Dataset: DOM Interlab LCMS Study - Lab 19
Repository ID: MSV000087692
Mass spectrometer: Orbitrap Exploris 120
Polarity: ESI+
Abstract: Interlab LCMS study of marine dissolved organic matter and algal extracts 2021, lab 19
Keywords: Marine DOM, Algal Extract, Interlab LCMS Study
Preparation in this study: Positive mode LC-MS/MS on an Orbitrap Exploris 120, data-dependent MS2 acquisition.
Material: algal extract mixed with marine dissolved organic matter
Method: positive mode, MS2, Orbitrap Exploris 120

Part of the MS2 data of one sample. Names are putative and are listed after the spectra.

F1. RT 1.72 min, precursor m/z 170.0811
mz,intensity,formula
43.018,6,C2H3O+
60.044,5,C2H6NO+
82.065,11,C5H8N+ loss of C3H4O3
83.049,21,C5H7O+ loss of C3H5NO2
84.044,13,C4H6NO+ loss of C4H6O2
86.060,9,C4H8NO+ loss of C4H4O2
98.060,7,C5H8NO+ loss of C3H4O2
100.076,3,
110.060,15,C6H8NO+ loss of C2H4O2
111.044,56,C6H7O2+ loss of C2H5NO
126.055,5,C6H8NO2+ loss of C2H4O
128.071,100,C6H10NO2+ loss of C2H2O
152.071,6,C8H10NO2+ loss of H2O
170.081,14,C8H12NO3+ (precursor)
F2. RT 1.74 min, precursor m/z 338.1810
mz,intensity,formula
70.065,14,C4H8N+
74.060,28,C3H8NO+
84.044,23,C4H6NO+
87.044,14,C4H7O2+
88.076,20,C4H10NO+
98.060,20,C5H8NO+
100.076,12,C5H10NO+
101.060,15,C5H9O2+
102.055,17,C4H8NO2+
110.060,12,C6H8NO+
118.086,23,C5H12NO2+
128.071,12,C6H10NO2+
130.086,16,C6H12NO2+
136.076,12,C8H10NO+
142.086,11,C7H12NO2+
144.102,27,C7H14NO2+
146.081,43,C6H12NO3+
160.097,61,C7H14NO3+
202.078,29,
274.128,14,C12H20NO6+ loss of C2H8O2
293.113,13,
306.155,57,C13H24NO7+ loss of CH4O
320.113,18,
320.124,16,
320.151,12,
320.171,29,C14H26NO7+ loss of H2O
321.108,29,
338.181,100,C14H28NO8+ (precursor)
F3. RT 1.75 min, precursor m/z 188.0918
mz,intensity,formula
60.044,13,C2H6NO+
69.033,15,C4H5O+
72.044,4,
82.065,6,C5H8N+
83.049,14,C5H7O+
84.044,81,C4H6NO+
85.028,6,C4H5O2+
86.060,14,C4H8NO+
87.044,5,C4H7O2+
96.044,10,C5H6NO+ loss of C3H8O3
97.028,5,C5H5O2+ loss of C3H9NO2
98.060,5,C5H8NO+ loss of C3H6O3
100.076,4,
110.060,10,C6H8NO+ loss of C2H6O3
111.044,40,C6H7O2+ loss of C2H7NO2
112.076,3,
114.055,18,C5H8NO2+ loss of C3H6O2
126.055,72,C6H8NO2+ loss of C2H6O2
128.071,100,C6H10NO2+ loss of C2H4O2
129.055,10,C6H9O3+ loss of C2H5NO
140.071,4,C7H10NO2+ loss of CH4O2
146.081,38,C6H12NO3+ loss of C2H2O
152.071,4,C8H10NO2+ loss of 2 H2O
156.066,19,C7H10NO3+ loss of CH4O
170.081,43,C8H12NO3+ loss of H2O
188.092,51,C8H14NO4+ (precursor)
F4. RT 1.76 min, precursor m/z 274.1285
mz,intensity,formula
58.065,4,C3H8N+
60.044,4,C2H6NO+
70.065,4,C4H8N+
84.044,4,C4H6NO+
84.081,5,C5H10N+
86.096,13,C5H12N+
88.076,4,C4H10NO+
95.049,5,C6H7O+
97.028,6,C5H5O2+
97.065,4,C6H9O+
109.065,10,C7H9O+
123.044,5,C7H7O2+
123.080,4,
137.060,7,C8H9O2+
144.102,5,C7H14NO2+
151.075,10,C9H11O2+
157.134,4,
161.128,5,
171.102,4,C9H15O3+
179.070,12,C10H11O3+ loss of C2H9NO3
196.097,4,C10H14NO3+ loss of C2H6O3
197.081,11,C10H13O4+ loss of C2H7NO2
202.078,8,
214.107,4,C10H16NO4+ loss of C2H4O2
228.123,4,C11H18NO4+ loss of CH2O2
232.137,8,
256.118,5,C12H18NO5+ loss of H2O
274.128,100,C12H20NO6+ (precursor)
F5. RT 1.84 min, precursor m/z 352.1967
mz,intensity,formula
58.065,7,C3H8N+
70.065,11,C4H8N+
74.060,30,C3H8NO+
83.049,7,C5H7O+
84.044,10,C4H6NO+
87.044,8,C4H7O2+
88.076,21,C4H10NO+
98.060,23,C5H8NO+
100.076,11,C5H10NO+
102.055,13,C4H8NO2+
112.076,8,C6H10NO+
118.086,25,C5H12NO2+
122.027,13,
124.076,8,C7H10NO+
132.102,11,C6H14NO2+
142.086,14,C7H12NO2+
160.097,58,C7H14NO3+
174.112,100,C8H16NO3+
192.123,7,C8H18NO4+
195.026,7,
202.078,24,
223.021,7,
231.043,8,
320.170,16,C14H26NO7+ loss of CH4O
334.092,8,
334.128,8,
335.124,8,
352.197,54,C15H30NO8+ (precursor)
F6. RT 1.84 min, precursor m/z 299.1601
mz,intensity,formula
70.065,1,C4H8N+
84.044,1,C4H6NO+
86.096,1,C5H12N+
111.044,1,C6H7O2+
112.076,1,C6H10NO+
138.055,1,C7H8NO2+
146.060,1,C9H8NO+
152.071,1,C8H10NO2+
185.092,5,C8H13N2O3+
198.100,1,
202.078,4,
224.115,2,C11H16N2O3+•
225.123,3,C11H17N2O3+ loss of C3H6O2
245.139,1,C12H21O5+ loss of C2H2N2
246.128,1,
251.139,1,C13H19N2O3+ loss of CH4O2
253.118,3,C12H17N2O4+ loss of C2H6O
255.097,16,C11H15N2O5+ loss of C3H8
256.101,1,
267.134,1,C13H19N2O4+ loss of CH4O
269.149,1,C13H21N2O4+ loss of CH2O
276.139,2,
281.113,2,
281.149,2,C14H21N2O4+ loss of H2O
282.097,1,
284.137,10,C13H20N2O5+•
285.141,1,
299.160,100,C14H23N2O5+ (precursor)
F7. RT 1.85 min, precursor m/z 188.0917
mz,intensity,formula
56.050,5,C3H6N+
60.044,26,C2H6NO+
69.033,9,C4H5O+
74.060,6,C3H8NO+
82.065,19,C5H8N+
83.049,53,C5H7O+
84.044,83,C4H6NO+
84.081,4,C5H10N+
85.028,9,C4H5O2+
86.060,14,C4H8NO+
86.096,6,C5H12N+
98.060,11,C5H8NO+ loss of C3H6O3
99.044,5,C5H7O2+ loss of C3H7NO2
100.076,7,C5H10NO+ loss of C3H4O3
101.060,5,C5H9O2+ loss of C3H5NO2
110.060,23,C6H8NO+ loss of C2H6O3
111.044,79,C6H7O2+ loss of C2H7NO2
114.055,5,C5H8NO2+ loss of C3H6O2
126.055,47,C6H8NO2+ loss of C2H6O2
128.071,100,C6H10NO2+ loss of C2H4O2
129.055,15,C6H9O3+ loss of C2H5NO
146.081,6,C6H12NO3+ loss of C2H2O
152.071,12,C8H10NO2+ loss of 2 H2O
156.066,4,
170.081,90,C8H12NO3+ loss of H2O
170.154,4,
179.159,8,
188.092,39,C8H14NO4+ (precursor)
F8. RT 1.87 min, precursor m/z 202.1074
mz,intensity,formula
59.049,5,C3H7O+
60.044,4,
75.044,100,C3H7O2+
83.049,6,C5H7O+
84.044,98,C4H6NO+
85.028,17,C4H5O2+
86.096,5,C5H12N+
97.065,4,C6H9O+
98.060,7,C5H8NO+
99.044,14,C5H7O2+
100.076,3,
101.060,3,
110.060,3,
111.044,7,C6H7O2+ loss of C3H9NO2
119.070,6,C5H11O3+ loss of C4H5NO
124.076,3,
125.060,4,C7H9O2+ loss of C2H7NO2
126.055,31,C6H8NO2+ loss of C3H8O2
128.071,5,C6H10NO2+ loss of C3H6O2
140.071,5,C7H10NO2+ loss of C2H6O2
142.086,10,C7H12NO2+ loss of C2H4O2
143.070,6,C7H11O3+ loss of C2H5NO
170.081,4,
184.097,4,
202.107,39,C9H16NO4+ (precursor)

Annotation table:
F1 (170.0811): The ion is C8H12NO3+. Possibly formed in the source.
F2 (338.1810): Best ion formula, uncertain: C14H28NO8+.
F3 (188.0918): The ion is C8H14NO4+. Class: Organooxygen compounds. Possibly formed in the source.
F4 (274.1285): Best ion formula, uncertain: C12H20NO6+.
F5 (352.1967): C15H30NO8+; most likely C15H29NO8 as [M+H]+. No structure assigned.
F6 (299.1601): The ion is C14H23N2O5+.
F7 (188.0917): The ion is C8H14NO4+. Class: Organooxygen compounds. Possibly formed in the source.
F8 (202.1074): The ion is C9H16NO4+.
